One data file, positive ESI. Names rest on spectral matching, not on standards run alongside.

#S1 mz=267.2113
267.2111 ... 9999 (precursor), 105.0703 ... 1665 (C8H9+), 211.1484 ... 1639, 183.1172 ... 1363, 145.1012 ... 1316, 169.1016 ... 1293, 81.0704 ... 1286 (C6H9+), 157.1019 ... 1124, 185.1324 ... 910, 159.1178 ... 838, 131.0859 ... 837, 171.1173 ... 837, 155.0859 ... 835, 93.0703 ... 778 (C7H9+), 197.1335 ... 763, 119.0859 ... 737 (C9H11+), 225.1638 ... 708 (C17H21+ loss of C3H6), 187.1486 ... 693
Assignment: Ion formula C20H27+; adduct and structure open. (p = 1.00). Retention 14.5 min.

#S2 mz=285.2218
285.2217 ... 9999 (precursor), 161.0966 ... 1338 (C11H13O+), 143.0860 ... 1247, 173.0972 ... 1244, 187.1124 ... 1096 (C13H15O+ loss of C7H14), 159.0814 ... 953 (C11H11O+), 105.0704 ... 906 (C8H9+), 119.0859 ... 799 (C9H11+), 145.1017 ... 798, 175.1118 ... 756 (C12H15O+), 157.1013 ... 743, 201.1279 ... 643 (C14H17O+ loss of C6H12), 131.0858 ... 630, 133.1017 ... 616, 107.0861 ... 477 (C8H11+), 81.0703 ... 457 (C6H9+), 69.0704 ... 439 (C5H9+), 148.0889 ... 428 (C10H12O+•)
Assignment: Ion formula C20H29O+; adduct and structure open. (p = 0.99). Retention 15.3 min.

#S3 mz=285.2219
285.2216 ... 9999 (precursor), 161.0962 ... 1445 (C11H13O+), 143.0858 ... 1274, 173.0964 ... 1080 (C12H13O+), 187.1120 ... 1047 (C13H15O+ loss of C7H14), 175.1119 ... 903 (C12H15O+), 105.0704 ... 849 (C8H9+), 159.0809 ... 849 (C11H11O+), 157.1013 ... 752, 145.1017 ... 738, 201.1280 ... 691 (C14H17O+ loss of C6H12), 119.0860 ... 626 (C9H11+), 131.0862 ... 577, 133.1021 ... 501, 107.0861 ... 496 (C8H11+), 160.0873 ... 490, 69.0700 ... 475 (C5H9+), 148.0880 ... 455 (C10H12O+•)
Assignment: Ion formula C20H29O+; adduct and structure open. (p = 0.99). Retention 15.4 min.

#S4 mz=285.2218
285.2214 ... 9999 (precursor), 161.0965 ... 1360 (C11H13O+), 173.0967 ... 1265 (C12H13O+), 143.0860 ... 1213, 187.1118 ... 1026 (C13H15O+ loss of C7H14), 105.0700 ... 961 (C8H9+), 159.0808 ... 903 (C11H11O+), 175.1115 ... 803 (C12H15O+), 202.1352 ... 771 (C14H18O+•), 119.0859 ... 765 (C9H11+), 157.1014 ... 734, 145.1009 ... 695, 107.0859 ... 571 (C8H11+), 69.0702 ... 521 (C5H9+), 81.0705 ... 515 (C6H9+), 133.1022 ... 438, 131.0857 ... 424, 148.0885 ... 421 (C10H12O+•)
Assignment: Ion formula C20H29O+; adduct and structure open. (p = 0.99). Retention 15.4 min.

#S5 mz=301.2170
109.1016 ... 9999 (C8H13+), 91.0547 ... 3730 (C7H7+), 147.0806 ... 3676 (C10H11O+), 301.2168 ... 2993 (precursor), 119.0859 ... 2361 (C9H11+), 105.0704 ... 2088 (C8H9+), 93.0701 ... 1356 (C7H9+), 283.2063 ... 1268 (C20H27O+ loss of H2O), 157.1015 ... 1191, 131.0858 ... 931, 67.0544 ... 718 (C5H7+), 135.1175 ... 688 (C10H15+), 149.1329 ... 646 (C11H17+), 121.1014 ... 593, 199.1490 ... 583, 185.1331 ... 478, 171.1177 ... 472, 169.1015 ... 416
Assignment: Ion formula C20H29O2+; adduct and structure open. (p = 1.00). Retention 15.5 min.

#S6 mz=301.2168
109.1016 ... 9999 (C8H13+), 91.0546 ... 3347 (C7H7+), 147.0813 ... 2524 (C10H11O+), 119.0859 ... 2302 (C9H11+), 301.2165 ... 2278 (precursor), 105.0703 ... 1185 (C8H9+), 283.2058 ... 1078 (C20H27O+ loss of H2O), 157.1013 ... 817, 93.0703 ... 804 (C7H9+), 131.0862 ... 681, 67.0547 ... 526 (C5H7+), 135.1173 ... 485 (C10H15+), 159.1174 ... 343, 185.1333 ... 331, 169.1011 ... 328, 149.1326 ... 315, 199.1483 ... 295, 171.1177 ... 283
Assignment: Ion formula C20H29O2+; adduct and structure open. (p = 1.00). Retention 15.6 min.

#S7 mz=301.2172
109.1017 ... 9999 (C8H13+), 301.2163 ... 2485 (precursor), 81.0701 ... 1942 (C6H9+), 107.0861 ... 1506 (C8H11+), 95.0861 ... 1487 (C7H11+), 145.1014 ... 1368, 283.2053 ... 1351 (C20H27O+ loss of H2O), 93.0700 ... 1246 (C7H9+), 119.0862 ... 1002 (C9H11+), 131.0858 ... 948, 67.0547 ... 904 (C5H7+), 123.0808 ... 864 (C8H11O+), 135.1171 ... 788 (C10H15+), 157.1015 ... 654, 149.1328 ... 600 (C11H17+), 185.1338 ... 506, 171.1171 ... 454, 199.1488 ... 425
Assignment: Ion formula C20H29O2+; adduct and structure open. (p = 0.99). Retention 15.8 min.

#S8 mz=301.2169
109.1015 ... 9999 (C8H13+), 301.2165 ... 1448 (precursor), 81.0702 ... 1332 (C6H9+), 283.2052 ... 792 (C20H27O+ loss of H2O), 105.0704 ... 752 (C8H9+), 145.1018 ... 643, 119.0861 ... 633 (C9H11+), 67.0550 ... 518 (C5H7+), 133.1015 ... 420, 157.1017 ... 403, 135.1170 ... 336, 173.0965 ... 268, 123.0809 ... 260, 185.1323 ... 245, 205.1599 ... 239, 169.1005 ... 237
Assignment: Ion formula C20H29O2+; adduct and structure open. (p = 0.99). Retention 15.8 min.

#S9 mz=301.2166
91.0548 ... 9999 (C7H7+), 147.0808 ... 7875 (C10H11O+), 119.0862 ... 6298 (C9H11+), 301.2167 ... 5961 (precursor), 105.0703 ... 1610 (C8H9+), 109.1012 ... 1609 (C8H13+), 157.1010 ... 1272, 283.2057 ... 1241 (C20H27O+ loss of H2O), 131.0859 ... 1127, 143.0863 ... 1005, 137.1332 ... 978 (C10H17+), 148.0835 ... 710, 121.1012 ... 664, 185.1339 ... 659, 171.1178 ... 517
Assignment: Ion formula C20H29O2+; adduct and structure open. (p = 1.00). Retention 16.4 min.

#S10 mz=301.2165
91.0546 ... 9999 (C7H7+), 147.0808 ... 7616 (C10H11O+), 119.0860 ... 5405 (C9H11+), 301.2164 ... 4804 (precursor), 283.2061 ... 1022 (C20H27O+ loss of H2O), 105.0702 ... 1012 (C8H9+), 95.0863 ... 942 (C7H11+), 148.0842 ... 889, 109.1015 ... 856 (C8H13+), 131.0867 ... 814, 157.1017 ... 771, 137.1331 ... 764 (C10H17+), 143.0857 ... 608, 107.0858 ... 459 (C8H11+), 159.1172 ... 386, 185.1325 ... 323, 171.1168 ... 294, 123.1178 ... 281
Assignment: Ion formula C20H29O2+; adduct and structure open. (p = 1.00). Retention 16.4 min.

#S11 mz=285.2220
285.2224 ... 9999 (precursor), 145.1015 ... 3813, 157.1015 ... 2756, 105.0705 ... 2375 (C8H9+), 159.1174 ... 2202, 173.0966 ... 2075 (C12H13O+), 119.0858 ... 1719 (C9H11+), 81.0699 ... 1634 (C6H9+), 143.0857 ... 1412, 133.1013 ... 1361, 93.0706 ... 1350 (C7H9+), 267.2119 ... 1327 (C20H27+ loss of H2O), 199.1488 ... 1184, 183.1161 ... 1107, 147.1175 ... 792, 211.1487 ... 749, 175.1114 ... 625 (C12H15O+), 69.0706 ... 432 (C5H9+)
Assignment: Ion formula C20H29O+; adduct and structure open. (p = 1.00). Retention 16.5 min.

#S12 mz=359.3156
341.3053 ... 9999 (C21H41O3+ loss of H2O), 267.2683 ... 9110 (C18H35O+ loss of C3H8O3), 95.0859 ... 7001 (C7H11+), 85.1014 ... 3632 (C6H13+), 109.1018 ... 3117 (C8H13+), 81.0701 ... 2976 (C6H9+), 97.1014 ... 2793 (C7H13+), 71.0854 ... 2475 (C5H11+), 123.1171 ... 2090 (C9H15+), 111.1172 ... 1288 (C8H15+), 137.1326 ... 1041 (C10H17+), 67.0550 ... 738 (C5H7+), 151.1488 ... 447 (C11H19+)
Assignment: Tentative: MG 18:0 (C21H42O4, [M+H]+). Class: monoacylglycerol. Retention 17.3 min.

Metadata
Instrument: impact II
Preparation in this study: Organic extracts (MeOH; BuOH and EtOAc fractions of Dichothrix) analyzed by LC-MS/MS on a Bruker impact II.
Run type: standard
Material: dictyol B
Dataset: Sea Urchin Feeding studies
